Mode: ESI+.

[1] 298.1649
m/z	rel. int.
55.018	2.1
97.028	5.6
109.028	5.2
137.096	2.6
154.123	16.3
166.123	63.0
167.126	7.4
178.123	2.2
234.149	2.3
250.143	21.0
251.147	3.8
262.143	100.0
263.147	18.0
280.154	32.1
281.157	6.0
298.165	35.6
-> Composition C15H24NO5+; not identified further. tR 162 s.
Assigned peaks: 97.028 C5H5O2+; 109.028 C6H5O2+; 154.123 C9H16NO+; 166.123 C10H16NO+; 250.143 C14H20NO3+ loss of CH4O2; 262.143 C15H20NO3+ loss of 2 H2O; 280.154 C15H22NO4+ loss of H2O; 298.165 precursor

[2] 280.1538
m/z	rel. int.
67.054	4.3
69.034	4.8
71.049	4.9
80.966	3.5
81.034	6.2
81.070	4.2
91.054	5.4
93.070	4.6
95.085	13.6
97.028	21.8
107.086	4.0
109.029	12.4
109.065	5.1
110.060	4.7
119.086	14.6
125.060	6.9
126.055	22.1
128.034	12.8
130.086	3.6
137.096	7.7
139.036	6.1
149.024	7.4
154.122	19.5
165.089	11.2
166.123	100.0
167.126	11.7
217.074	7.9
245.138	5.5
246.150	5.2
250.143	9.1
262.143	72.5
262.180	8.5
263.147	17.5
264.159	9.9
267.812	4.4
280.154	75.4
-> Ion formula probably C15H22NO4+. tR 163 s.
Assigned peaks: 67.054 C5H7+; 69.034 C4H5O+; 71.049 C4H7O+; 81.034 C5H5O+; 81.070 C6H9+; 91.054 C7H7+; 93.070 C7H9+; 95.085 C7H11+; 97.028 C5H5O2+; 109.029 C6H5O2+; 109.065 C7H9O+; 110.060 C6H8NO+; 119.086 C9H11+; 125.060 C7H9O2+; 126.055 C6H8NO2+; 128.034 C5H6NO3+; 137.096 C9H13O+; 149.024 C8H5O3+; 154.122 C9H16NO+; 166.123 C10H16NO+; 250.143 C14H20NO3+ loss of CH2O; 262.143 C15H20NO3+ loss of H2O; 280.154 precursor

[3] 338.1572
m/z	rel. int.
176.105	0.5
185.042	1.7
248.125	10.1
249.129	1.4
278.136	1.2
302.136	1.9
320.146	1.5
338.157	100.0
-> Ion C15H25NNaO6+, likely [M+Na]+ of C15H25NO6; structure open. tR 164 s.
Assigned peaks: 176.105 C9H15NNaO+; 185.042 C6H10NaO5+; 248.125 C12H19NNaO3+ loss of C3H6O3; 278.136 C13H21NNaO4+ loss of C2H4O2; 320.146 C15H23NNaO5+ loss of H2O; 338.157 precursor

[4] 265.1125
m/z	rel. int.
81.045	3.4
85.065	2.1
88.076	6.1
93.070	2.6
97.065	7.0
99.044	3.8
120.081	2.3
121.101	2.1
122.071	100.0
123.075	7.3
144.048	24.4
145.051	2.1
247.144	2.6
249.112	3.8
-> Composition C12H17N4OS+; not identified further. Class: Diazines. tR 166 s.
Assigned peaks: 88.076 C4H10NO+; 97.065 C6H9O+; 122.071 C6H8N3+; 144.048 C6H10NOS+

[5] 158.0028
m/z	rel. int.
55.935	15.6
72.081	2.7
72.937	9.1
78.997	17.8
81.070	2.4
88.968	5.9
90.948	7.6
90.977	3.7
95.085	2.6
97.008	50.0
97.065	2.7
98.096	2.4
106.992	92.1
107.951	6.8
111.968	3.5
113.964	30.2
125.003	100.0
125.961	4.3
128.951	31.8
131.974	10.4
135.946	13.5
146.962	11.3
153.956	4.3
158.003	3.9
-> Not annotated. tR 173 s.

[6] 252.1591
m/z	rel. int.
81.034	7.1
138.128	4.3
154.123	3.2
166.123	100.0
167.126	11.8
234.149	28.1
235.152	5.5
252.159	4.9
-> Ion C14H22NO3+, likely [M+H]+ of C14H21NO3; structure open. tR 179 s.
Assigned peaks: 81.034 C5H5O+; 138.128 C9H16N+; 166.123 C10H16NO+ loss of C4H6O2; 234.149 C14H20NO2+ loss of H2O; 252.159 precursor

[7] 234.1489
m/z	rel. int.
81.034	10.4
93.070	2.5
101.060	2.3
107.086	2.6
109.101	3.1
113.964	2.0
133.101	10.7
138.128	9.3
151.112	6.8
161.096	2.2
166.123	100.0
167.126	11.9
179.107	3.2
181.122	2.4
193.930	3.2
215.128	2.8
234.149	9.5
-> Composition C14H20NO2+; not identified further. tR 179 s.
Assigned peaks: 81.034 C5H5O+; 133.101 C10H13+; 138.128 C9H16N+ loss of C5H4O2; 151.112 C10H15O+ loss of C4H5NO; 166.123 C10H16NO+ loss of C4H4O; 234.149 precursor

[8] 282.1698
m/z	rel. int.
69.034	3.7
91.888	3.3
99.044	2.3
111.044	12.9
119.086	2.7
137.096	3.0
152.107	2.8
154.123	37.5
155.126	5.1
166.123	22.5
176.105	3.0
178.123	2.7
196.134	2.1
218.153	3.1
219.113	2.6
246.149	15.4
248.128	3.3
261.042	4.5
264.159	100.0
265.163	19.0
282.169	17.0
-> Ion C15H24NO4+, likely [M+H]+ of C15H23NO4; structure open. tR 187 s.
Assigned peaks: 111.044 C6H7O2+; 154.123 C9H16NO+; 166.123 C10H16NO+; 246.149 C15H20NO2+ loss of 2 H2O; 264.159 C15H22NO3+ loss of H2O; 282.169 precursor

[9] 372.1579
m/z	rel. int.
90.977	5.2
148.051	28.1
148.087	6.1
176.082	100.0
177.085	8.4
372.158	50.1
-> [M+H]+ of C19H22ClN5O: Trazodone, O=c1n(CCCN2CCN(c3cccc(Cl)c3)CC2)nc2ccccn12. Class: Diazinanes. tR 189 s.
Assigned peaks: 148.051 C7H6N3O+ (*Cn1nc2ccccn2c1=O); 148.087 C8H10N3+; 176.082 C9H10N3O+ (*CCCn1nc2ccccn2c1=O); 372.158 precursor
Ranked candidates for C19H22ClN5O [M+H]+: Trazodone, O=c1n(CCCN2CCN(c3cccc(Cl)c3)CC2)nc2ccccn12: 1.00; none of these: 0.00

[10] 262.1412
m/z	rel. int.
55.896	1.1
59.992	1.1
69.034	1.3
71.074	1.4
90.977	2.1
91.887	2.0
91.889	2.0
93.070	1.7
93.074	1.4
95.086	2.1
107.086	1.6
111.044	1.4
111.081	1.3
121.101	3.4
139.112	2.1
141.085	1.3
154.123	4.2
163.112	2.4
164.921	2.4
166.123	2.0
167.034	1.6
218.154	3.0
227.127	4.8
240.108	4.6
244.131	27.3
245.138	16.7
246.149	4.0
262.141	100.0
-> Composition C13H21NNaO3+; not identified further. Another ion of the same compound would help confirm this. tR 190 s.
Assigned peaks: 69.034 C4H5O+; 93.070 C7H9+; 95.086 C7H11+; 107.086 C8H11+; 111.044 C6H7O2+; 111.081 C7H11O+; 121.101 C9H13+; 139.112 C9H15O+; 154.123 C9H16NO+; 163.112 C11H15O+ loss of C2H6NNaO2; 166.123 C10H16NO+ loss of C3H5NaO2; 244.131 C13H19NNaO2+ loss of H2O; 245.138 C13H20NNaO2+•; 262.141 precursor

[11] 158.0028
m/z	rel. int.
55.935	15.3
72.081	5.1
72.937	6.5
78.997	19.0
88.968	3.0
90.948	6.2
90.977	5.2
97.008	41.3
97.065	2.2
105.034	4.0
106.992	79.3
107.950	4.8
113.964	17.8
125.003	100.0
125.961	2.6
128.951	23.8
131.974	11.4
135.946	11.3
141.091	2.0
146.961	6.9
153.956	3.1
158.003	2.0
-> No annotation. tR 191 s.

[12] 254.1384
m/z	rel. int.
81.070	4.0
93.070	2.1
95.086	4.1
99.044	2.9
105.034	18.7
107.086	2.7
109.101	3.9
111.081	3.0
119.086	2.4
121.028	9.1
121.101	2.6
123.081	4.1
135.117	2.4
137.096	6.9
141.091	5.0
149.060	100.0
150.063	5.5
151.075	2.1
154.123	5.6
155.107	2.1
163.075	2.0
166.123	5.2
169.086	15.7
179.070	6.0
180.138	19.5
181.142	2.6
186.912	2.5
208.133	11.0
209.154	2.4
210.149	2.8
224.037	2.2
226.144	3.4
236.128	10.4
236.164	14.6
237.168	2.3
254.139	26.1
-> Composition C13H20NO4+; not identified further. tR 199 s.
Assigned peaks: 95.086 C7H11+; 105.034 C7H5O+; 121.028 C7H5O2+; 123.081 C8H11O+; 137.096 C9H13O+; 141.091 C8H13O2+; 149.060 C9H9O2+; 154.123 C9H16NO+; 166.123 C10H16NO+ loss of C3H4O3; 169.086 C9H13O3+ loss of C4H7NO; 179.070 C10H11O3+ loss of C3H9NO; 180.138 C11H18NO+ loss of C2H2O3; 208.133 C12H18NO2+ loss of CH2O2; 236.128 C13H18NO3+ loss of H2O; 254.139 precursor

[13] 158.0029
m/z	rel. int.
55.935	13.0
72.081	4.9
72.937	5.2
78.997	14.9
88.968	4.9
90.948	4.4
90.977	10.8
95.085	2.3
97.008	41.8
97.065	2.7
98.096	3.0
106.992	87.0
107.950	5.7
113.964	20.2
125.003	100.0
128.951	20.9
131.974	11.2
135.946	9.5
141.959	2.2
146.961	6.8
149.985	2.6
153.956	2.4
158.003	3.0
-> Not annotated. tR 204 s.

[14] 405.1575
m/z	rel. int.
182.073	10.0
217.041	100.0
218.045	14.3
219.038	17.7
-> Ion C21H26ClN2O4+, likely [M+H]+ of C21H25ClN2O4; structure open. Class: Benzene and substituted derivatives. tR 205 s.
Assigned peaks: 182.073 C10H13ClN+; 217.041 C13H10ClO+
Ranked candidates for C21H25ClN2O4 [M+H]+: O=C(O)COCCN1CCN(C(c2ccc(Cl)cc2)c2cccc(O)c2)CC1 (in silico): 0.14; O=C(O)COCCN1CCN(C(c2ccccc2)c2ccc(Cl)c(O)c2)CC1 (in silico): 0.08; none of these: 0.78

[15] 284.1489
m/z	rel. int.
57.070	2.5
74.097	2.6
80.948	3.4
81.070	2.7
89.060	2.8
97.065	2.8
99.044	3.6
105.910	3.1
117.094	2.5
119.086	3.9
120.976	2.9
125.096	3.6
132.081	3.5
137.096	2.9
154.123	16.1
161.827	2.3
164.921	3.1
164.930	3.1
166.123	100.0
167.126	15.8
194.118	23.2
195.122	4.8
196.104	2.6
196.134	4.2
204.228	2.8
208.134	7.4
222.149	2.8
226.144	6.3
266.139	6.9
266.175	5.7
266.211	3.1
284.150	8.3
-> Ion formula probably C14H22NO5+. tR 207 s.
Assigned peaks: 154.123 C9H16NO+; 166.123 C10H16NO+; 194.118 C11H16NO2+ loss of C3H6O3; 196.134 C11H18NO2+ loss of C3H4O3; 208.134 C12H18NO2+ loss of C2H4O3; 226.144 C12H20NO3+ loss of C2H2O2; 266.139 C14H20NO4+ loss of H2O; 284.150 precursor

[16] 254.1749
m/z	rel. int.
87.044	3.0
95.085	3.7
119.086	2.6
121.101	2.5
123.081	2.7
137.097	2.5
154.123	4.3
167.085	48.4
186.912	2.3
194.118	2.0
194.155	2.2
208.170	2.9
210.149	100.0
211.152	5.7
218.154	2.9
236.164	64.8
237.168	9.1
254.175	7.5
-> Ion C14H24NO3+, likely [M+H]+ of C14H23NO3; structure open. tR 207 s.
Assigned peaks: 154.123 C9H16NO+; 210.149 C12H20NO2+ loss of C2H4O; 236.164 C14H22NO2+ loss of H2O; 254.175 precursor
Ranked candidates for C14H23NO3 [M+H]+: CC(C)CC1C(=O)NC(=O)CC12CCOC(C)C2: 0.07; CCCC(O)=C1C(=O)CC(C)(C)CC1=NCCO: 0.04; none of these: 0.89

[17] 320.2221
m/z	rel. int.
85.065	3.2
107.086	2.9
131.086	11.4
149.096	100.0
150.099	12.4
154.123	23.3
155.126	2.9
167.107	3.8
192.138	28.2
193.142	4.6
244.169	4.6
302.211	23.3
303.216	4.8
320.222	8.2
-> Composition C19H30NO3+; not identified further. tR 215 s.
Assigned peaks: 131.086 C10H11+; 149.096 C10H13O+; 154.123 C9H16NO+; 192.138 C12H18NO+; 244.169 C16H22NO+ loss of C3H8O2; 302.211 C19H28NO2+ loss of H2O; 320.222 precursor

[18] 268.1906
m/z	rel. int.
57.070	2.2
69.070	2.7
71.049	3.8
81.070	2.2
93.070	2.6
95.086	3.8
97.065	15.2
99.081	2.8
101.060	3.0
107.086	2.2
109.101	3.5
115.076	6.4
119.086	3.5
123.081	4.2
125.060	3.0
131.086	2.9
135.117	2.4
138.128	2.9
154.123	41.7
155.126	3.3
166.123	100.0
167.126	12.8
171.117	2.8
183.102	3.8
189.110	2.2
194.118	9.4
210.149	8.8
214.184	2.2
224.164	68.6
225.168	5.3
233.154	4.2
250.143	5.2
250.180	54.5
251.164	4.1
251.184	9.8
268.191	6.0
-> Composition C15H26NO3+; not identified further. tR 215 s.
Assigned peaks: 97.065 C6H9O+; 115.076 C6H11O2+; 123.081 C8H11O+; 154.123 C9H16NO+; 166.123 C10H16NO+; 194.118 C11H16NO2+ loss of C4H10O; 210.149 C12H20NO2+ loss of C3H6O; 224.164 C13H22NO2+ loss of C2H4O; 233.154 C15H21O2+ loss of H2O + NH3; 250.180 C15H24NO2+ loss of H2O; 251.164 C15H23O3+ loss of NH3; 268.191 precursor

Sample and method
Species: Homo sapiens
Mass spectrometer: Q Exactive
Method: positive mode, Q Exactive
Clinical group: schizophrenia
Material: stool
Study: Schizophrenia and aging study
Keywords: Metabolomics, Stool, LC/MS
